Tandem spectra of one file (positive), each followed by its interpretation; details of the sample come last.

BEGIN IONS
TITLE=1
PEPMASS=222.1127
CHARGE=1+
58.066 583 C3H8N+ loss of C9H8O3
59.074 97
60.081 102 C3H10N+ loss of C9H6O3
79.055 75 C6H7+ loss of C6H9NO3
91.054 205 C7H7+ loss of C5H9NO3
91.891 76
93.070 223 C7H9+ loss of C5H7NO3
113.964 267
119.049 662 C8H7O+ loss of C4H9NO2
121.065 184 C8H9O+ loss of C4H7NO2
135.044 155 C8H7O2+ loss of C4H9NO
137.965 68
141.959 394
155.975 146
159.969 219
163.039 136 C9H7O3+ loss of C3H9N
165.055 266 C9H9O3+ loss of C3H7N
177.957 106
178.123 481 C11H16NO+ loss of CO2
179.126 97
200.973 111
222.113 999 C12H16NO3+ precursor
END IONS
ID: Ion formula C12H16NO3+; adduct and structure open. RT 248 s.

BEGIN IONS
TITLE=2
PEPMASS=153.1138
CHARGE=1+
59.061 49 C2H7N2+ loss of C5H6N2
68.050 64 C4H6N+ loss of C3H7N3
69.045 53 C3H5N2+ loss of C4H8N2
70.065 233 C4H8N+ loss of C3H5N3
71.061 119 C3H7N2+ loss of C4H6N2
72.081 70 C4H10N+ loss of C3H3N3
83.061 57 C4H7N2+ loss of C3H6N2
85.076 155 C4H9N2+ loss of C3H4N2
95.060 197 C5H7N2+ loss of C2H6N2
97.076 63 C5H9N2+ loss of C2H4N2
109.076 92 C6H9N2+ loss of CH4N2
110.071 316 C5H8N3+ loss of C2H5N
111.079 180
111.092 391 C6H11N2+ loss of CH2N2
112.087 999 C5H10N3+ loss of C2H3N
113.091 62
113.107 65 C6H13N2+ loss of CN2
114.103 58 C5H12N3+ loss of C2HN
126.103 46 C6H12N3+ loss of HCN
136.087 234 C7H10N3+ loss of NH3
137.108 35
153.114 693 C7H13N4+ precursor
END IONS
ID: Ion formula C7H13N4+; adduct and structure open. RT 435 s.

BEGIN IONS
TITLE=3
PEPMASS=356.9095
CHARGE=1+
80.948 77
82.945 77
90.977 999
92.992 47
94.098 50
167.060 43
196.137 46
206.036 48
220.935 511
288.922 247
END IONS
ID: Not annotated. RT 363 s.

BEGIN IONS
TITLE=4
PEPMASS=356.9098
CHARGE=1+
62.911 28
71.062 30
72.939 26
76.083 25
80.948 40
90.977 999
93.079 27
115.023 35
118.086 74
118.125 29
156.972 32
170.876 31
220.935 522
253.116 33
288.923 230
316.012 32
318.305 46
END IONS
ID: No confident match or formula. RT 253 s.

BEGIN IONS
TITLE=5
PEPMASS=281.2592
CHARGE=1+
55.055 60 C4H7+
57.070 64 C4H9+
69.070 121 C5H9+
73.040 164 C2H5N2O+
81.070 39 C6H9+
82.945 130
83.086 67 C6H11+ loss of C11H22N2O
90.977 55
95.086 65 C7H11+ loss of C10H22N2O
97.101 74 C7H13+ loss of C10H20N2O
109.101 109 C8H13+ loss of C9H20N2O
111.117 56 C8H15+ loss of C9H18N2O
123.117 57 C9H15+ loss of C8H18N2O
194.924 38
216.951 58
221.227 38 C16H29+ loss of CH4N2O
225.103 74
238.253 41 C16H32N+ loss of HNCO
239.118 64
240.269 53
242.281 45
281.259 999 C17H33N2O+ precursor
END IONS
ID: Ion formula C17H33N2O+; adduct and structure open. Another ion of the same compound would help confirm this. RT 337 s.

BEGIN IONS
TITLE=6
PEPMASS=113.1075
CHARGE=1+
55.055 40
58.066 197 C3H8N+ loss of C3H5N
62.024 64
68.050 58 C4H6N+ loss of C2H7N
69.034 191
69.045 119 C3H5N2+ loss of C3H8
69.070 47 C5H9+ loss of CH4N2
70.065 974 C4H8N+ loss of C2H5N
71.029 407
71.069 50
72.081 564 C4H10N+ loss of C2H3N
72.937 107
74.097 39
79.054 103
80.035 78
85.076 229 C4H9N2+ loss of C2H4
86.060 97
90.948 45
91.892 52
96.081 999 C6H10N+ loss of NH3
97.084 79
113.108 476 C6H13N2+ precursor
END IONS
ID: Ion formula C6H13N2+; adduct and structure open. RT 258 s.

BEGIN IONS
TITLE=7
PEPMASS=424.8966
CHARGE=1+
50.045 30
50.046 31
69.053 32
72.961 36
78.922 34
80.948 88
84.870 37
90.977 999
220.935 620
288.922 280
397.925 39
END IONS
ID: No confident match or formula. RT 322 s.

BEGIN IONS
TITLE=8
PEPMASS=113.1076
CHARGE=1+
55.055 38
56.050 78 C3H6N+ loss of C3H7N
58.066 199 C3H8N+ loss of C3H5N
62.024 55
62.993 21
68.050 59 C4H6N+ loss of C2H7N
69.045 137 C3H5N2+ loss of C3H8
70.066 923 C4H8N+ loss of C2H5N
71.029 532
71.069 69
72.081 595 C4H10N+ loss of C2H3N
72.938 114
74.097 56 C4H12N+ loss of C2HN
79.055 74
80.035 123
81.058 27
85.076 187 C4H9N2+ loss of C2H4
86.060 101
96.081 999 C6H10N+ loss of NH3
97.084 55
111.092 29
113.108 404 C6H13N2+ precursor
END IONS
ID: Ion formula C6H13N2+; adduct and structure open. RT 269 s.

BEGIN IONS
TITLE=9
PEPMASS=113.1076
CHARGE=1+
55.055 59 C4H7+ loss of C2H6N2
56.050 63 C3H6N+ loss of C3H7N
58.066 197 C3H8N+ loss of C3H5N
62.024 60
68.050 74 C4H6N+ loss of C2H7N
69.045 167 C3H5N2+ loss of C3H8
69.070 45 C5H9+ loss of CH4N2
70.066 782 C4H8N+ loss of C2H5N
71.029 579
71.069 50
72.081 630 C4H10N+ loss of C2H3N
72.938 121
79.055 107
80.035 90
85.076 146 C4H9N2+ loss of C2H4
86.060 135
86.097 44 C5H12N+ loss of HCN
90.001 42
91.892 55
96.081 999 C6H10N+ loss of NH3
97.084 70
113.108 400 C6H13N2+ precursor
END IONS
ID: Ion formula C6H13N2+; adduct and structure open. RT 291 s.

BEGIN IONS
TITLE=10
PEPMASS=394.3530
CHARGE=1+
57.070 55 C4H9+
67.919 26
80.948 61
84.917 26
89.001 27
89.060 999
90.063 51
90.977 39
91.892 94
107.071 93 C4H11O3+
126.925 29
133.086 449
134.090 39
151.097 61 C6H15O4+
177.112 98
184.144 32
195.123 999 C8H19O5+ loss of C13H29N
196.127 63
214.751 31
END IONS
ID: Likely formula C21H44O5 ([M+NH4]+, ion C21H48NO5+). Class: Organooxygen compounds. RT 388 s.
Candidates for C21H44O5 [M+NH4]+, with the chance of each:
2-[2-[2-(2-tridecoxyethoxy)ethoxy]ethoxy]ethanol, CCCCCCCCCCCCCOCCOCCOCCOCCO 0.13
2-[2-[2-(2-tridecan-7-yloxyethoxy)ethoxy]ethoxy]ethanol, CCCCCCC(CCCCCC)OCCOCCOCCOCCO 0.06
CCCCCCCCCCCC(C)OCCOCCOCCOCCO (in silico) 0.04
none of these 0.77

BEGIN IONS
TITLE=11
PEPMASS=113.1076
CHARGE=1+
55.055 54 C4H7+ loss of C2H6N2
56.050 53 C3H6N+ loss of C3H7N
58.066 194 C3H8N+ loss of C3H5N
62.024 36
68.050 47 C4H6N+ loss of C2H7N
69.045 130 C3H5N2+ loss of C3H8
70.066 798 C4H8N+ loss of C2H5N
71.029 655
71.069 54
72.081 553 C4H10N+ loss of C2H3N
72.937 118
79.055 69
80.035 92
83.061 44 C4H7N2+ loss of C2H6
85.076 173 C4H9N2+ loss of C2H4
86.060 139
86.097 50 C5H12N+ loss of HCN
90.948 46
96.081 999 C6H10N+ loss of NH3
97.065 40
97.084 55
113.108 501 C6H13N2+ precursor
END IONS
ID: Ion formula C6H13N2+; adduct and structure open. RT 279 s.

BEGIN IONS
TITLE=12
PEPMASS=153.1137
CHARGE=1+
57.988 64
60.936 66
70.065 151 C4H8N+ loss of C3H5N3
72.081 93 C4H10N+ loss of C3H3N3
85.076 150 C4H9N2+ loss of C3H4N2
88.004 114
89.002 260
95.061 163 C5H7N2+ loss of C2H6N2
100.014 76
109.076 124 C6H9N2+ loss of CH4N2
110.072 184 C5H8N3+ loss of C2H5N
111.056 69
111.092 405 C6H11N2+ loss of CH2N2
112.087 999 C5H10N3+ loss of C2H3N
112.112 102
113.090 76
113.964 219
117.960 100
136.088 225 C7H10N3+ loss of NH3
149.962 88
153.114 789 C7H13N4+ precursor
END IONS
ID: Ion formula C7H13N4+; adduct and structure open. RT 413 s.

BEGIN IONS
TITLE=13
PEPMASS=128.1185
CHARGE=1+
56.050 13
58.066 22
59.061 240 C2H7N2+ loss of C4H7N
60.045 136
68.050 24
70.065 533 C4H8N+ loss of C2H6N2
71.069 25
72.081 24
83.061 88 C4H7N2+ loss of C2H7N
84.081 18
85.076 353 C4H9N2+ loss of C2H5N
86.060 22
86.071 13
86.079 14
86.097 16
87.092 33
88.076 13
94.065 12
100.087 11
111.092 999 C6H11N2+ loss of NH3
112.095 65
128.118 116 C6H14N3+ precursor
END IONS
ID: Ion formula C6H14N3+; adduct and structure open. RT 430 s.
Candidates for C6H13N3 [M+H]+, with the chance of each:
2-(2-methyl-4,5-dihydroimidazol-1-yl)ethanamine, CC1=NCCN1CCN 0.10
none of these 0.90

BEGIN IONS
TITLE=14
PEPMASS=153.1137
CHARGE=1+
59.061 63 C2H7N2+ loss of C5H6N2
68.050 62 C4H6N+ loss of C3H7N3
69.045 60 C3H5N2+ loss of C4H8N2
70.065 238 C4H8N+ loss of C3H5N3
71.061 122 C3H7N2+ loss of C4H6N2
72.081 87 C4H10N+ loss of C3H3N3
83.061 71 C4H7N2+ loss of C3H6N2
85.076 173 C4H9N2+ loss of C3H4N2
89.002 62
95.060 228 C5H7N2+ loss of C2H6N2
97.076 46 C5H9N2+ loss of C2H4N2
109.076 94 C6H9N2+ loss of CH4N2
110.071 291 C5H8N3+ loss of C2H5N
111.079 120
111.092 422 C6H11N2+ loss of CH2N2
112.018 57
112.087 999 C5H10N3+ loss of C2H3N
112.112 58
113.108 79 C6H13N2+ loss of CN2
114.103 81 C5H12N3+ loss of C2HN
136.087 259 C7H10N3+ loss of NH3
153.114 783 C7H13N4+ precursor
END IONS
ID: Ion formula C7H13N4+; adduct and structure open. RT 424 s.

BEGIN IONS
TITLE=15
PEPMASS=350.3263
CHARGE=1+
54.056 24
57.070 32
61.084 29
71.086 72 C5H11+
80.948 29
85.101 37
89.060 903
90.977 166
101.075 26
107.070 66 C4H11O3+
107.086 30
110.147 30
133.086 156
141.960 25
145.885 28
151.097 999 C6H15O4+ loss of C13H29N
226.259 33
END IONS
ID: Likely formula C19H40O4 ([M+NH4]+, ion C19H44NO4+). Class: Organooxygen compounds. RT 378 s.
Candidates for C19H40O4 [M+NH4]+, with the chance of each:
2-[2-(2-tridecoxyethoxy)ethoxy]ethanol, CCCCCCCCCCCCCOCCOCCOCCO 0.50
2-[2-(2-tridecan-2-yloxyethoxy)ethoxy]ethanol, CCCCCCCCCCCC(C)OCCOCCOCCO 0.09
none of these 0.41

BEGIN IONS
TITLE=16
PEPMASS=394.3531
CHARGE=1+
80.948 96
89.060 999
90.063 62
90.977 121
91.890 108
107.070 99 C4H11O3+
111.040 57
133.086 461
151.097 125 C6H15O4+
154.146 69
177.112 127
183.973 64
195.123 966 C8H19O5+ loss of C13H29N
196.127 129
END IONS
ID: Likely formula C21H44O5 ([M+NH4]+, ion C21H48NO5+). Class: Organooxygen compounds. RT 398 s.
Candidates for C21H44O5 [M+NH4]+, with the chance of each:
2-[2-[2-(2-tridecoxyethoxy)ethoxy]ethoxy]ethanol, CCCCCCCCCCCCCOCCOCCOCCOCCO 0.13
2-[2-[2-(2-tridecan-7-yloxyethoxy)ethoxy]ethoxy]ethanol, CCCCCCC(CCCCCC)OCCOCCOCCOCCO 0.06
CCCCCCCCCCCC(C)OCCOCCOCCOCCO (in silico) 0.04
none of these 0.77

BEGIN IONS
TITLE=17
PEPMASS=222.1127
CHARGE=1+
58.066 635 C3H8N+ loss of C9H8O3
90.977 65
91.054 192 C7H7+ loss of C5H9NO3
93.070 216 C7H9+ loss of C5H7NO3
113.964 554
119.049 682 C8H7O+ loss of C4H9NO2
120.053 66
121.065 162 C8H9O+ loss of C4H7NO2
131.975 71
135.044 205 C8H7O2+ loss of C4H9NO
137.965 80
141.959 437
155.975 175
156.983 89
159.969 225
163.039 188 C9H7O3+ loss of C3H9N
165.055 268 C9H9O3+ loss of C3H7N
177.957 118
178.123 561 C11H16NO+ loss of CO2
182.962 83
200.973 195
222.113 999 C12H16NO3+ precursor
END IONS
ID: Ion formula C12H16NO3+; adduct and structure open. RT 259 s.

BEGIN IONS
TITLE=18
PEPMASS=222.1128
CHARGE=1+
58.066 663 C3H8N+ loss of C9H8O3
91.054 203 C7H7+ loss of C5H9NO3
93.070 235 C7H9+ loss of C5H7NO3
113.964 579
118.041 58
119.049 663 C8H7O+ loss of C4H9NO2
120.053 64
121.065 135 C8H9O+ loss of C4H7NO2
131.975 110
135.044 166 C8H7O2+ loss of C4H9NO
137.964 69
141.959 649
155.975 220
156.983 120
159.969 359
163.039 104 C9H7O3+ loss of C3H9N
165.055 190 C9H9O3+ loss of C3H7N
177.957 89
178.123 541 C11H16NO+ loss of CO2
182.962 61
200.973 207
222.113 999 C12H16NO3+ precursor
END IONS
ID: Ion formula C12H16NO3+; adduct and structure open. RT 282 s.

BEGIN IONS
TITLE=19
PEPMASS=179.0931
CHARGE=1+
68.050 77 C4H6N+ loss of C4H5N3O
70.065 49 C4H8N+ loss of C4H3N3O
95.061 224 C5H7N2+ loss of C3H4N2O
96.056 91 C4H6N3+ loss of C4H5NO
97.040 51 C4H5N2O+ loss of C4H6N2
97.076 114 C5H9N2+ loss of C3H2N2O
110.071 88 C5H8N3+ loss of C3H3NO
111.092 56 C6H11N2+ loss of C2N2O
111.969 77
112.087 56 C5H10N3+ loss of C3HNO
116.972 149
120.056 75 C6H6N3+ loss of C2H5NO
122.072 80 C6H8N3+ loss of C2H3NO
136.087 163 C7H10N3+ loss of HNCO
137.083 999 C6H9N4+ loss of C2H2O
138.067 49 C6H8N3O+ loss of C2H3N
138.086 69
138.103 136
139.098 178
139.988 80
161.082 109 C8H9N4+ loss of H2O
179.093 181 C8H11N4O+ precursor
END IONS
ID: Ion formula C8H11N4O+; adduct and structure open. RT 434 s.

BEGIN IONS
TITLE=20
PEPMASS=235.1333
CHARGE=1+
57.070 999 C4H9+ loss of C10H10O3
58.074 86
63.063 36
72.919 39
85.065 47 C5H9O+ loss of C9H10O2
90.977 87
93.932 45
122.906 42
136.077 43
151.076 67 C9H11O2+ loss of C5H8O
161.060 84 C10H9O2+ loss of C4H10O
170.958 93
172.978 85
175.112 49 C12H15O+ loss of C2H4O2
179.071 617 C10H11O3+ loss of C4H8
180.073 76
200.881 46
217.123 107 C14H17O2+ loss of H2O
235.133 917 C14H19O3+ precursor
END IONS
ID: Likely formula C14H18O3 ([M+H]+, ion C14H19O3+). RT 281 s.
Candidates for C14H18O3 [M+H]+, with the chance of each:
7-tert-butyl-5,8-dihydroxy-3,4-dihydro-2H-naphthalen-1-one, CC(C)(C)c1cc(O)c2c(c1O)C(=O)CCC2 0.09
1-(3-acetyl-5-tert-butyl-2-hydroxyphenyl)ethanone, CC(=O)c1cc(C(C)(C)C)cc(C(C)=O)c1O 0.04
CC(C)(C)c1cc(C(=O)O)c(O)c2c1CCC2 0.04
none of these 0.83

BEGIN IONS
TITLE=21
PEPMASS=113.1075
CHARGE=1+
55.055 65 C4H7+ loss of C2H6N2
56.050 84 C3H6N+ loss of C3H7N
58.066 269 C3H8N+ loss of C3H5N
62.024 73
68.050 84 C4H6N+ loss of C2H7N
69.045 274 C3H5N2+ loss of C3H8
70.065 849 C4H8N+ loss of C2H5N
71.029 758
71.069 77
72.081 811 C4H10N+ loss of C2H3N
72.937 127
79.054 79
80.035 122
81.058 58
83.039 48
85.076 151 C4H9N2+ loss of C2H4
86.060 190
86.096 44 C5H12N+ loss of HCN
91.891 93
96.081 999 C6H10N+ loss of NH3
97.084 83
113.108 496 C6H13N2+ precursor
END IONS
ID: Ion formula C6H13N2+; adduct and structure open. RT 302 s.

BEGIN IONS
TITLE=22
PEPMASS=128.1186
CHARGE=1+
58.066 28
59.061 197 C2H7N2+ loss of C4H7N
60.045 208
69.973 32
70.066 442 C4H8N+ loss of C2H6N2
71.069 30
72.081 63 C4H10N+ loss of C2H4N2
81.891 27
82.066 43 C5H8N+ loss of CH6N2
83.061 69 C4H7N2+ loss of C2H7N
83.086 37
85.076 295 C4H9N2+ loss of C2H5N
86.007 58
86.060 63
86.097 78 C5H12N+ loss of CH2N2
87.056 31
87.092 68 C4H11N2+ loss of C2H3N
88.076 54
100.087 44 C4H10N3+ loss of C2H4
111.092 999 C6H11N2+ loss of NH3
112.095 84
128.118 141 C6H14N3+ precursor
END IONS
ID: Ion formula C6H14N3+; adduct and structure open. RT 409 s.
Candidates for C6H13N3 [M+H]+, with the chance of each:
2-(2-methyl-4,5-dihydroimidazol-1-yl)ethanamine, CC1=NCCN1CCN 0.10
none of these 0.90

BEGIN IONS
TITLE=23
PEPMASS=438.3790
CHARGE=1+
57.070 26
71.086 27
80.948 21
85.101 16
89.060 999
90.063 28
90.977 89
91.881 12
107.070 22
133.086 711
134.090 26
151.097 47 C6H15O4+
158.964 15
177.113 83
195.123 39
213.142 13
239.149 679 C10H23O6+ loss of C13H29N
240.152 93
END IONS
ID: Likely formula C23H48O6 ([M+NH4]+, ion C23H52NO6+). Class: Organooxygen compounds. RT 376 s.
Candidates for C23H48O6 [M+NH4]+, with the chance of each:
2-[2-[2-[2-(2-tridecoxyethoxy)ethoxy]ethoxy]ethoxy]ethanol, CCCCCCCCCCCCCOCCOCCOCCOCCOCCO 0.13
CCCCCCCCCCCC(C)OCCOCCOCCOCCOCCO (in silico) 0.08
CCCCCCCC(CCCCC)OCCOCCOCCOCCOCCO 0.03
none of these 0.76

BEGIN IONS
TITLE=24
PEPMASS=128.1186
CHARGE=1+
59.061 190 C2H7N2+ loss of C4H7N
60.045 144
68.050 25
70.066 453 C4H8N+ loss of C2H6N2
71.049 18
71.069 22
72.081 23
82.065 19
83.061 64 C4H7N2+ loss of C2H7N
84.081 21
85.076 276 C4H9N2+ loss of C2H5N
86.007 20
86.060 27
86.084 10
86.097 28
87.055 15
87.092 37
88.076 32
91.892 15
111.092 999 C6H11N2+ loss of NH3
112.095 86
128.119 147 C6H14N3+ precursor
END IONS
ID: Ion formula C6H14N3+; adduct and structure open. RT 419 s.
Candidates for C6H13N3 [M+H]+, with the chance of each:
2-(2-methyl-4,5-dihydroimidazol-1-yl)ethanamine, CC1=NCCN1CCN 0.10
none of these 0.90

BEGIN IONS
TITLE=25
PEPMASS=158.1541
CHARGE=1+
55.935 37
57.070 82 C4H9+ loss of C5H11NO
70.065 86 C4H8N+ loss of C5H12O
72.081 402 C4H10N+ loss of C5H10O
78.997 23
90.977 232
97.008 32
98.097 169 C6H12N+ loss of C3H8O
102.091 333 C5H12NO+ loss of C4H8
103.095 19
106.992 78
113.107 59
113.964 116
114.092 65 C6H12NO+ loss of C3H8
115.123 48
116.107 42 C6H14NO+ loss of C3H6
125.003 76
128.951 41
131.975 43
135.946 22
141.139 51
158.154 999 C9H20NO+ precursor
END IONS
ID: Likely formula C9H19NO ([M+H]+, ion C9H20NO+). RT 254 s.
Candidates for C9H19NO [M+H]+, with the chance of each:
N-(2-methylpropyl)pentanamide, CCCCC(=O)NCC(C)C 0.11
3-methyl-N-(2-methylpropyl)butanamide, CC(C)CNC(=O)CC(C)C 0.08
N,N-dibutylformamide, CCCCN(C=O)CCCC 0.04
none of these 0.77

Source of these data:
Organism: Homo sapiens
Instrument: Q Exactive
Material: serum
Study: U19 T1000 Serum Untargeted Metabolomics
